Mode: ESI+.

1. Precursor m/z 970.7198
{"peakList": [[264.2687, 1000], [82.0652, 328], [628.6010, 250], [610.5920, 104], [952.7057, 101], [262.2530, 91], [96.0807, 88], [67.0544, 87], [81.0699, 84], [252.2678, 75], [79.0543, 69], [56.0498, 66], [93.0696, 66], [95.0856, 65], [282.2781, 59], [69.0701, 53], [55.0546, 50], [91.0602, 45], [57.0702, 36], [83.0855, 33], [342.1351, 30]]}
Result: C54H100NO13+; most likely C54H99NO13 as [M+H]+. No structure assigned. Likely class: Sphingolipids. Estimated probability 0.94. RT 532 s.
Peak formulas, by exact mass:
55.0546 C4H7+
56.0498 C3H6N+
67.0544 C5H7+
69.0701 C5H9+
79.0543 C6H7+
81.0699 C6H9+
82.0652 C5H8N+
93.0696 C7H9+
95.0856 C7H11+
96.0807 C6H10N+
252.2678 C17H34N+
262.2530 C18H32N+
264.2687 C18H34N+
282.2781 C18H36NO+
610.5920 C42H76NO+
628.6010 C42H78NO2+
952.7057 C54H98NO12+

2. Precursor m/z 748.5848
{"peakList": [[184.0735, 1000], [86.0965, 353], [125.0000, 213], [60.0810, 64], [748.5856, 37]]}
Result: PC 33:0, C41H82NO8P, [M+H]+; phosphatidylcholine by its class-specific fragments. Only the total of carbons and double bonds is known. RT 533 s.
Peak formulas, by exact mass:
60.0810 C3H10N+
86.0965 C5H12N+
125.0000 C2H6O4P+
184.0735 C5H15NO4P+
748.5856 C41H83NO8P+ precursor

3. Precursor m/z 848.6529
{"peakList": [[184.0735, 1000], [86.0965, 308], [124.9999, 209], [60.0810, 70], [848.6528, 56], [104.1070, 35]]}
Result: Level 3: PC O-42:6 | C50H90NO7P | [M+H]+. RT 533 s.
Peak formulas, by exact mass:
60.0810 C3H10N+
86.0965 C5H12N+
124.9999 C2H6O4P+
184.0735 C5H15NO4P+
848.6528 C50H91NO7P+ precursor

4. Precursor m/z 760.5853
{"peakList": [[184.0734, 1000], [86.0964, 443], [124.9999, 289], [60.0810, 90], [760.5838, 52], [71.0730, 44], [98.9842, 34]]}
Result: Lipid: PC 34:1 (C42H82NO8P, [M+H]+). Only the total of carbons and double bonds is known. RT 534 s.
Peak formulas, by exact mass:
60.0810 C3H10N+
86.0964 C5H12N+
124.9999 C2H6O4P+
184.0734 C5H15NO4P+
760.5838 C42H83NO8P+ precursor

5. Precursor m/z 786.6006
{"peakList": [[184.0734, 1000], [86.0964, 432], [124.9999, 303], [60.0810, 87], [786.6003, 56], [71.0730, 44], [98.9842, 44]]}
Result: Lipid: PC 36:2 (C44H84NO8P, [M+H]+). RT 534 s.
Peak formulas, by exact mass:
60.0810 C3H10N+
86.0964 C5H12N+
98.9842 H4O4P+
124.9999 C2H6O4P+
184.0734 C5H15NO4P+
786.6003 C44H85NO8P+ precursor

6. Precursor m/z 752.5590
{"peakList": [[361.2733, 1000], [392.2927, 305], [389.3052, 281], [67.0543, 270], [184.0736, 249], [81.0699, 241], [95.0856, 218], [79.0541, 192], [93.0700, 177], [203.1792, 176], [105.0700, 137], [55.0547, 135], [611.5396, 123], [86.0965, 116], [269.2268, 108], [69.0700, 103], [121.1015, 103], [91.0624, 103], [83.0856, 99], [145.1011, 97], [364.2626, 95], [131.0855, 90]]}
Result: Ion formula C43H79NO7P+; adduct and structure open. Likely class: Glycerophospholipids. Estimated probability 0.99. RT 535 s.
Peak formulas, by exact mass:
55.0547 C4H7+
67.0543 C5H7+
69.0700 C5H9+
79.0541 C6H7+
81.0699 C6H9+
83.0856 C6H11+
86.0965 C5H12N+
93.0700 C7H9+
95.0856 C7H11+
105.0700 C8H9+
121.1015 C9H13+
131.0855 C10H11+
145.1011 C11H13+
184.0736 C5H15NO4P+
203.1792 C15H23+
269.2268 C20H29+
361.2733 C23H37O3+
389.3052 C25H41O3+
611.5396 C41H71O3+

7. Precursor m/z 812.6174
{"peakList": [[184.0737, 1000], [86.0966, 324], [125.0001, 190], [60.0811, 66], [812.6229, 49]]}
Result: Fragments are those of a phosphatidylcholine. Mass fits PC 38:3, C46H86NO8P, as [M+H]+. Only the total of carbons and double bonds is known. RT 535 s.
Peak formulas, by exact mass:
60.0811 C3H10N+
86.0966 C5H12N+
125.0001 C2H6O4P+
184.0737 C5H15NO4P+
812.6229 C46H87NO8P+ precursor

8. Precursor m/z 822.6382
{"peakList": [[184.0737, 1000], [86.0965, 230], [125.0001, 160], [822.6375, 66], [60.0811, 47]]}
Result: Level 3: PC O-40:5 | C48H88NO7P | [M+H]+. RT 535 s.
Peak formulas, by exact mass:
60.0811 C3H10N+
86.0965 C5H12N+
125.0001 C2H6O4P+
184.0737 C5H15NO4P+
822.6375 C48H89NO7P+ precursor

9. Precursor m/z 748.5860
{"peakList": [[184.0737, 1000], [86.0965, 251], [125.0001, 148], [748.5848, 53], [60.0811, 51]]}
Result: Fragments are those of a phosphatidylcholine. Mass fits PC 33:0, C41H82NO8P, as [M+H]+. RT 537 s.
Peak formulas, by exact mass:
60.0811 C3H10N+
86.0965 C5H12N+
125.0001 C2H6O4P+
184.0737 C5H15NO4P+
748.5848 C41H83NO8P+ precursor

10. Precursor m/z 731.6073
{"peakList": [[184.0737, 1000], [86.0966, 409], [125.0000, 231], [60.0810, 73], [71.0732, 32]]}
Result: [M+H]+ of SM 36:1;O2, C41H83N2O6P (rule-based lipid annotation). Sum composition; the individual chains are not resolved. RT 537 s.
Peak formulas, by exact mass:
60.0810 C3H10N+
86.0966 C5H12N+
125.0000 C2H6O4P+
184.0737 C5H15NO4P+

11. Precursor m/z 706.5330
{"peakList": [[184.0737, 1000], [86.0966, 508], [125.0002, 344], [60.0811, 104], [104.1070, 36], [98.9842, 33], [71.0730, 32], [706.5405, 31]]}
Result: C38H77NO8P+; most likely C38H76NO8P as [M+H]+. No structure assigned. Likely class: Glycerophospholipids. Estimated probability 0.98. RT 537 s.
Peak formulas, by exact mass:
60.0811 C3H10N+
86.0966 C5H12N+
125.0002 C2H6O4P+
184.0737 C5H15NO4P+
706.5405 C38H77NO8P+ precursor

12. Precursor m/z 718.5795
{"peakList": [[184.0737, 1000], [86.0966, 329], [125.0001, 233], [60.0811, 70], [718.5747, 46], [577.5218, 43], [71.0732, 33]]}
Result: C40H81NO7P+; most likely C40H80NO7P as [M+H]+. No structure assigned. Likely class: Glycerophospholipids. Estimated probability 0.98. RT 537 s.
Peak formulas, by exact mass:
60.0811 C3H10N+
86.0966 C5H12N+
125.0001 C2H6O4P+
184.0737 C5H15NO4P+
577.5218 C37H69O4+
718.5747 C40H81NO7P+ precursor

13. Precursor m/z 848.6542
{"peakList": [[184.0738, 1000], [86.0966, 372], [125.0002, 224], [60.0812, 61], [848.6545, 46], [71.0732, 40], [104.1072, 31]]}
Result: [M+H]+ of PC O-42:6, C50H90NO7P (rule-based lipid annotation). RT 537 s.
Peak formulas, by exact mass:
60.0812 C3H10N+
86.0966 C5H12N+
125.0002 C2H6O4P+
184.0738 C5H15NO4P+
848.6545 C50H91NO7P+ precursor

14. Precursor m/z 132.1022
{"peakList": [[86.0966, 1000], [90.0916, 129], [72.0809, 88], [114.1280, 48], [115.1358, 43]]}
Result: C6H14NO2+; most likely C6H13NO2 as [M+H]+. No structure assigned. Likely class: Carboxylic acids and derivatives. Estimated probability 1.00. RT 537 s.
Chance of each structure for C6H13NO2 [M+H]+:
Leucine, CC(C)CC(N)C(=O)O, p=34%
Isoleucine, CCC(C)C(N)C(=O)O, p=15%
none of these, p=51%
Peak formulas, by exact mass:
72.0809 C4H10N+
86.0966 C5H12N+
90.0916 C4H12NO+

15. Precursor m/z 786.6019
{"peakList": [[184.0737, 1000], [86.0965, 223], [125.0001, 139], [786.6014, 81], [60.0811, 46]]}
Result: Fragments are those of a phosphatidylcholine. Mass fits PC 36:2, C44H84NO8P, as [M+H]+. RT 538 s.
Peak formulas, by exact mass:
60.0811 C3H10N+
86.0965 C5H12N+
125.0001 C2H6O4P+
184.0737 C5H15NO4P+
786.6014 C44H85NO8P+ precursor

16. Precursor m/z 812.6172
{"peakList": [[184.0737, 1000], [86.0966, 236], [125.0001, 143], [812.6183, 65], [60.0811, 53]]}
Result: Level 3: PC 38:3 | C46H86NO8P | [M+H]+. Sum composition; the individual chains are not resolved. RT 539 s.
Peak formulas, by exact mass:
60.0811 C3H10N+
86.0966 C5H12N+
125.0001 C2H6O4P+
184.0737 C5H15NO4P+
812.6183 C46H87NO8P+ precursor

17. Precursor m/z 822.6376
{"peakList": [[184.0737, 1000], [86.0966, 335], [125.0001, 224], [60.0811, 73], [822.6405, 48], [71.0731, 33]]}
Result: ether phosphatidylcholine; PC O-40:5; C48H88NO7P; [M+H]+. RT 539 s.
Peak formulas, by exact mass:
60.0811 C3H10N+
86.0966 C5H12N+
125.0001 C2H6O4P+
184.0737 C5H15NO4P+
822.6405 C48H89NO7P+ precursor

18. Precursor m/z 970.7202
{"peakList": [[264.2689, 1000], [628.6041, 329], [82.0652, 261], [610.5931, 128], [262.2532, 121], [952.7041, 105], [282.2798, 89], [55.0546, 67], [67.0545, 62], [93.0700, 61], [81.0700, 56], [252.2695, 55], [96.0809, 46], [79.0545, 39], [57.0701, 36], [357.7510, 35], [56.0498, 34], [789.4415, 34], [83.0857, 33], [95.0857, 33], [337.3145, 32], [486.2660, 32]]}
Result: C54H100NO13+; most likely C54H99NO13 as [M+H]+. No structure assigned. Likely class: Sphingolipids. Estimated probability 0.95. RT 539 s.
Peak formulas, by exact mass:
55.0546 C4H7+
67.0545 C5H7+
81.0700 C6H9+
82.0652 C5H8N+
93.0700 C7H9+
96.0809 C6H10N+
252.2695 C17H34N+
262.2532 C18H32N+
264.2689 C18H34N+
282.2798 C18H36NO+
610.5931 C42H76NO+
628.6041 C42H78NO2+
952.7041 C54H98NO12+

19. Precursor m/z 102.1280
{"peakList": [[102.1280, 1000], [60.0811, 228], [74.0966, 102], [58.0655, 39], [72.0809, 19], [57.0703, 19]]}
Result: Ion formula C6H16N+; adduct and structure open. Likely class: Organonitrogen compounds. Estimated probability 1.00. RT 540 s.
Peak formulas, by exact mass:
57.0703 C4H9+
58.0655 C3H8N+
60.0811 C3H10N+
72.0809 C4H10N+
74.0966 C4H12N+
102.1280 C6H16N+ precursor

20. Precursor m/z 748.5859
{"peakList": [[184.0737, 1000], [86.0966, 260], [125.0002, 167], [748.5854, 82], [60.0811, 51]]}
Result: phosphatidylcholine; PC 33:0; C41H82NO8P; [M+H]+. RT 540 s.
Peak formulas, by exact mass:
60.0811 C3H10N+
86.0966 C5H12N+
125.0002 C2H6O4P+
184.0737 C5H15NO4P+
748.5854 C41H83NO8P+ precursor

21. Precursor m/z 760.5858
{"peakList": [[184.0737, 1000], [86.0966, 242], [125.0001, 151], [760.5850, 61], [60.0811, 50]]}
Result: Fragments are those of a phosphatidylcholine. Mass fits PC 34:1, C42H82NO8P, as [M+H]+. Sum composition; the individual chains are not resolved. RT 540 s.
Peak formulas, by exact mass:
60.0811 C3H10N+
86.0966 C5H12N+
125.0001 C2H6O4P+
184.0737 C5H15NO4P+
760.5850 C42H83NO8P+ precursor

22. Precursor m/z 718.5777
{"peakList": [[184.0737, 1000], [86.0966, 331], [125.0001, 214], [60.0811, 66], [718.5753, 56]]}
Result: Lipid: PC O-32:1 (C40H80NO7P, [M+H]+). RT 541 s.
Peak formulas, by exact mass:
60.0811 C3H10N+
86.0966 C5H12N+
125.0001 C2H6O4P+
184.0737 C5H15NO4P+
718.5753 C40H81NO7P+ precursor

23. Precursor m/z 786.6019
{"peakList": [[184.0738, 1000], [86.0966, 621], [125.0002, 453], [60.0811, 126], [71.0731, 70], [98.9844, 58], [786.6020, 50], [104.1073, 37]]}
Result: [M+H]+ of PC 36:2, C44H84NO8P (rule-based lipid annotation). Only the total of carbons and double bonds is known. RT 541 s.
Peak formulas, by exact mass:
60.0811 C3H10N+
86.0966 C5H12N+
98.9844 H4O4P+
125.0002 C2H6O4P+
184.0738 C5H15NO4P+
786.6020 C44H85NO8P+ precursor

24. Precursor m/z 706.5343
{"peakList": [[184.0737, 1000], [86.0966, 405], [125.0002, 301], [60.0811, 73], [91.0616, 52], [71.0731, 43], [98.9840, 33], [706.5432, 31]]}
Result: Level 3: PC 30:0 | C38H76NO8P | [M+H]+. RT 542 s.
Peak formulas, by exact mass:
60.0811 C3H10N+
86.0966 C5H12N+
125.0002 C2H6O4P+
184.0737 C5H15NO4P+
706.5432 C38H77NO8P+ precursor

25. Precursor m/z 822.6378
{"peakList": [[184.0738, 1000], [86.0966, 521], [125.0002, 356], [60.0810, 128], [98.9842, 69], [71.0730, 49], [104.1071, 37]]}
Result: [M+H]+ of PC O-40:5, C48H88NO7P (rule-based lipid annotation). RT 543 s.
Peak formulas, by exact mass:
60.0810 C3H10N+
86.0966 C5H12N+
98.9842 H4O4P+
125.0002 C2H6O4P+
184.0738 C5H15NO4P+

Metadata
Sample origin: Homo sapiens
MS platform: Q Exactive
Run details: treatment: before Trikafta; clinical group: cystic fibrosis
Data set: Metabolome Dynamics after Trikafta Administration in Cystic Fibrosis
Tags: Cystic fibrosis, TRIKAFTA
MassIVE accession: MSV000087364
